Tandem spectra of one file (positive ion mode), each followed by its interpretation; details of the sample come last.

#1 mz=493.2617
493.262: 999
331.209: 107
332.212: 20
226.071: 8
C21H42NaO11+; most likely C21H42O11 as [M+Na]+. No structure assigned. tR 2.5 min.

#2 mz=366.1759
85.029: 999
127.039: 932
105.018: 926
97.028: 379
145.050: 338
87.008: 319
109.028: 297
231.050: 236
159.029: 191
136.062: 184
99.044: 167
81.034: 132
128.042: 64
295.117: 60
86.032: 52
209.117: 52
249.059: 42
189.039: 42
Fragments: 127.039 C6H7O3+, 105.018 C3H5O4+, 97.028 C5H5O2+, 85.029 C4H5O2+. C15H28NO9+; most likely C15H24O9 as [M+NH4]+. No structure assigned. tR 2.7 min.
Possible structures for C15H24O9 [M+NH4]+ (probability): 0.43 CCC=CCCOC1OC(COC(=O)CC(=O)O)C(O)C(O)C1O | 0.57 something else

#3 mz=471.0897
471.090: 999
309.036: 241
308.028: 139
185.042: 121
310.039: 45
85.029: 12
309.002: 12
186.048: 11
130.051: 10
Ion formula C21H20NaO11+; adduct and structure open. Class: Flavonoids. tR 2.7 min.

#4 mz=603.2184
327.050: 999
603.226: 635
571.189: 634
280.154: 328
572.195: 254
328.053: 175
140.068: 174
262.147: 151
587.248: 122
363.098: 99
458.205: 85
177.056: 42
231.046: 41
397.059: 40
Not annotated. tR 2.6 min.

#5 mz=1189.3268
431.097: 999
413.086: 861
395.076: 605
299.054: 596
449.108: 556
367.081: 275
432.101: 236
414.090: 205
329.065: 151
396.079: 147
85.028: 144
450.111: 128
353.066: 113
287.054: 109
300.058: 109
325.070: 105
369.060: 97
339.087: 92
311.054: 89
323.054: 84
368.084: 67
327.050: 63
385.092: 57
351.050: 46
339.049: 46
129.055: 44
Main product ions: 431.097 C21H19O10+, 413.086 C21H17O9+, 395.076 C21H15O8+, 299.054 C16H11O6+. Ion formula C54H61O30+; adduct and structure open. Class: Flavonoids. tR 2.8 min.

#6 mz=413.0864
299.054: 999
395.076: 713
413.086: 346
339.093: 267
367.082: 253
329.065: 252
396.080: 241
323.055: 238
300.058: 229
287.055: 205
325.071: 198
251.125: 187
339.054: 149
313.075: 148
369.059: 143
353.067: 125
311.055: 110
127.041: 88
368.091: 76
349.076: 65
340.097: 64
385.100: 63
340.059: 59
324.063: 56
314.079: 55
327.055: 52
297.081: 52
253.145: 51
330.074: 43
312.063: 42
Fragment formulas: 395.076 C21H15O8+, 367.082 C20H15O7+, 299.054 C16H11O6+. Ion formula C21H17O9+; adduct and structure open. Co-elutes with scan 5, which gives this ion as a fragment: possibly formed in the source. tR 2.8 min.

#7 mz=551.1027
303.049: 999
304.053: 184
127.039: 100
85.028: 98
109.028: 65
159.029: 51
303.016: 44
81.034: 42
C24H23O15+; most likely C24H22O15 as [M+H]+. No structure assigned. Class: Flavonoids. tR 2.7 min.

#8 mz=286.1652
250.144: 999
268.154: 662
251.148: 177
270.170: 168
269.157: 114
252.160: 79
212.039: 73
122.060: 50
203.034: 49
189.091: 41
C14H24NO5+; most likely C14H23NO5 as [M+H]+. No structure assigned. tR 2.6 min.

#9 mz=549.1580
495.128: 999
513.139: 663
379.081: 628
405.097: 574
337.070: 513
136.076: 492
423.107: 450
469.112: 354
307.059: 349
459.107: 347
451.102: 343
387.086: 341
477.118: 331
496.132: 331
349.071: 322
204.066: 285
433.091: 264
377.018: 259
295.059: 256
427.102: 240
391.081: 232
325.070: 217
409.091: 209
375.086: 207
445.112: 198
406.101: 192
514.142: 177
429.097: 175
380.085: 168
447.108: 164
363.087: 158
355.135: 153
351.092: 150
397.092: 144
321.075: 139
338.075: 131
C26H29O13+; most likely C26H28O13 as [M+H]+. No structure assigned. Class: Flavonoids. tR 2.6 min.
Possible structures for C26H28O13 [M+H]+ (probability): 0.07 CC1OC(c2c(O)c(C3OCC(O)C(O)C3O)c3oc(-c4ccc(O)cc4)cc(=O)c3c2O)C(O)C(O)C1O (in silico) | 0.03 CC1OC(c2c(O)c(C3OCC(O)C(O)C3O)c(O)c3c(=O)cc(-c4ccc(O)cc4)oc23)C(O)C(O)C1O (in silico) | 0.90 something else

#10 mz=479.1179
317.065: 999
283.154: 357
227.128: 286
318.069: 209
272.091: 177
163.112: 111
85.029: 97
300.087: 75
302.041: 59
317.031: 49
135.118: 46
Fragments: 317.065 C16H13O7+, 163.112 C11H15O+, 85.029 C4H5O2+. Ion formula C22H23O12+; adduct and structure open. Class: Flavonoids. tR 2.8 min.

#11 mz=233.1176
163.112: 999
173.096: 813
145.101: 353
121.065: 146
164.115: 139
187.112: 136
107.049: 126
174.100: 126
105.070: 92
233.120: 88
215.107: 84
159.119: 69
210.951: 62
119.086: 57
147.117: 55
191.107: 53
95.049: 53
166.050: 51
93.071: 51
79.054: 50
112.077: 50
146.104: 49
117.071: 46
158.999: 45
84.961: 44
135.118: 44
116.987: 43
Peaks explained: 173.096 C12H13O+, 163.112 C11H15O+, 145.101 C11H13+. Ion formula C14H17O3+; adduct and structure open. tR 2.6 min.

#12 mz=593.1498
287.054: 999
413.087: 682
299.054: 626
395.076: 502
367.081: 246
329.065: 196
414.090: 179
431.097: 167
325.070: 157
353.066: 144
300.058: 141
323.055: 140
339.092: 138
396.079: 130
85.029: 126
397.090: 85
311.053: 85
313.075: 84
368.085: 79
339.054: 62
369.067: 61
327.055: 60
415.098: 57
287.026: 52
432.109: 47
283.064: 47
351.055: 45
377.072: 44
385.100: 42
Main product ions: 413.087 C21H17O9+, 287.054 C15H11O6+. Ion formula C27H29O15+; adduct and structure open. Class: Flavonoids. tR 2.5 min.

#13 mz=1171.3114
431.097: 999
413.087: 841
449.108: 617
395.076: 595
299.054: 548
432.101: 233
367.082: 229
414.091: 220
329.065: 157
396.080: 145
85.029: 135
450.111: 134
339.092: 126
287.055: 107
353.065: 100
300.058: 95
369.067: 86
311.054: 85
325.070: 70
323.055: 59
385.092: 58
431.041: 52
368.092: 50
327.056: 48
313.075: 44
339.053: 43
Ion formula C54H59O29+; adduct and structure open. Another ion of the same compound would help confirm this. tR 2.8 min.

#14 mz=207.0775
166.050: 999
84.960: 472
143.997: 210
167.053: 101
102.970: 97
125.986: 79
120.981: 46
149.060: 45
Unknown. tR 2.6 min.

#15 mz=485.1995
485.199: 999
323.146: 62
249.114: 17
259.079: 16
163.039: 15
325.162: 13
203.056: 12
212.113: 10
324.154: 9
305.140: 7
Main product ions: 323.146 C15H24NaO6+, 249.114 C14H17O4+. C21H34NaO11+; most likely C21H34O11 as [M+Na]+. No structure assigned. tR 2.7 min.

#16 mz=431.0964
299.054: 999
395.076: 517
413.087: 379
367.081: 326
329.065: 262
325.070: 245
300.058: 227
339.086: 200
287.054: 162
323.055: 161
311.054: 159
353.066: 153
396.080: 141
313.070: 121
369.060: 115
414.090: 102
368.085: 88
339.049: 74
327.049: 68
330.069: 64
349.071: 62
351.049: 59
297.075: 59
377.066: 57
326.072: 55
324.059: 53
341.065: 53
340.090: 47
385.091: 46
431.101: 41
Assigned ions: 413.087 C21H17O9+, 395.076 C21H15O8+, 367.081 C20H15O7+, 299.054 C16H11O6+. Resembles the [M+H-H2O]+ spectrum of a known compound (O=C1c2c(O)cc(O)cc2OC(c2ccc(O)c(OC3OC(CO)C(O)C(O)C3O)c2)C1O, m/z 449.1078); the precursor differs by -H2O. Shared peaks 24, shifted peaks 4. That gives C21H19O10+. The formula is firmer than the structure. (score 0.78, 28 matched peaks) Co-elutes with scan 13, which gives this ion as a fragment: possibly formed in the source. tR 2.8 min.

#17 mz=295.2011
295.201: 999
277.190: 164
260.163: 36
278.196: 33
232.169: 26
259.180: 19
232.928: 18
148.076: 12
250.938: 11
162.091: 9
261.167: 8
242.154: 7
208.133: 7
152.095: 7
Ion C16H27N2O3+; neutral C16H26N2O3, RDBE 5; structure open. tR 2.5 min.

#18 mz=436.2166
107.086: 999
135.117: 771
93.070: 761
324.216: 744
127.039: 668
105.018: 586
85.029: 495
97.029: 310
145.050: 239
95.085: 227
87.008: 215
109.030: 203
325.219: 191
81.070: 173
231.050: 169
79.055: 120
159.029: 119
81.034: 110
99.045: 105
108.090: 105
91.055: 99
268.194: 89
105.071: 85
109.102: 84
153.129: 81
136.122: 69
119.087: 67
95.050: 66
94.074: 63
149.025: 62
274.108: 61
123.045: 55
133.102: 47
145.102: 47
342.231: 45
Fragment formulas: 324.216 C18H30NO4+, 135.117 C10H15+, 127.039 C6H7O3+, 107.086 C8H11+, 105.018 C3H5O4+, 93.070 C7H9+. Ion formula C19H34NO10+; adduct and structure open. tR 2.5 min.

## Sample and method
Source: Zea mays with Bacillus subtilis
Instrument: Q-Exactive
Preparation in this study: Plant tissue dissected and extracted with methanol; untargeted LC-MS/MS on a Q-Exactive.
Extract: methanol
Material: corn plant tissue
Treatment: Bacillus subtilis inoculation
Project: Corn-Bacillus Interaction V
